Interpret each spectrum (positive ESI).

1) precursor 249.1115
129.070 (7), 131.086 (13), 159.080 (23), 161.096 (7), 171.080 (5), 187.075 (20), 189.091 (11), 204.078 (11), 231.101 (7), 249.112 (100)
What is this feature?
The ion is C14H17O4+. Retention time: 2.5 min.
Assigned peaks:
129.070 C10H9+
131.086 C10H11+
159.080 C11H11O+
161.096 C11H13O+
171.080 C12H11O+
187.075 C12H11O2+
189.091 C12H13O2+
231.101 C14H15O3+
249.112 C14H17O4+ (precursor)

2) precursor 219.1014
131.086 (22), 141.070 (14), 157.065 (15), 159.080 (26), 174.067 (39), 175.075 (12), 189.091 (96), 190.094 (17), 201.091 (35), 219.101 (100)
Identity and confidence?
The ion is C13H15O3+. Retention time: 2.5 min.
Assigned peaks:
131.086 C10H11+
141.070 C11H9+
157.065 C11H9O+
159.080 C11H11O+
175.075 C11H11O2+
189.091 C12H13O2+
201.091 C13H13O2+
219.101 C13H15O3+ (precursor)

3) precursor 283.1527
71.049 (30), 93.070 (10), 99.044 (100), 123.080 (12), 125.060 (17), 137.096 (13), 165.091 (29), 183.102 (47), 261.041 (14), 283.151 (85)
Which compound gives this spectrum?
The ion is C15H23O5+. Retention time: 2.7 min.
Candidates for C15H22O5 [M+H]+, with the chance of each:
2,5,8,11,14-Pentadecanepentone, CC(=O)CCC(=O)CCC(=O)CCC(=O)CCC(C)=O 0.06
4,4-bis(2-oxopropyl)nonane-2,5,8-trione, CC(=O)CCC(=O)C(CC(C)=O)(CC(C)=O)CC(C)=O 0.06
other 0.88
Assigned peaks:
71.049 C4H7O+
93.070 C7H9+
99.044 C5H7O2+
125.060 C7H9O2+
137.096 C9H13O+
165.091 C10H13O2+
183.102 C10H15O3+
283.151 C15H23O5+ (precursor)

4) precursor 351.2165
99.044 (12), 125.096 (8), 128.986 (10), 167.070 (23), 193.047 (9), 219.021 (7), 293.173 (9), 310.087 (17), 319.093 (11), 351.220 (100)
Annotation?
The ion is C20H31O5+. Retention time: 2.7 min.
Assigned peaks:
99.044 C5H7O2+
167.070 C9H11O3+
293.173 C17H25O4+
351.220 C20H31O5+ (precursor)

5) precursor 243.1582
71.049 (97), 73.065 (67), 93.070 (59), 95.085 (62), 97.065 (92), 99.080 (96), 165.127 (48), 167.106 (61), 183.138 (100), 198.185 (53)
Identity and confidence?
Likely formula C13H22O4 ([M+H]+, ion C13H23O4+). Retention time: 2.7 min.
Assigned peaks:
71.049 C4H7O+
73.065 C4H9O+
93.070 C7H9+
95.085 C7H11+
97.065 C6H9O+
99.080 C6H11O+
165.127 C11H17O+
167.106 C10H15O2+
183.138 C11H19O2+

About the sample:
Source: Homo sapiens
MS platform: Q Exactive
Preparation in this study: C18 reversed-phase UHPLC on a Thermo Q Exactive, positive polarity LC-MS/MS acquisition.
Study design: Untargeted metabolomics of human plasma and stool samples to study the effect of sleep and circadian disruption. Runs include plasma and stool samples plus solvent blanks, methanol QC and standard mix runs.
Material: feces
Method: C18 RP-UHPLC, positive mode, Q Exactive
Study: ONR HumanStudy
Keywords: Sleep
MassIVE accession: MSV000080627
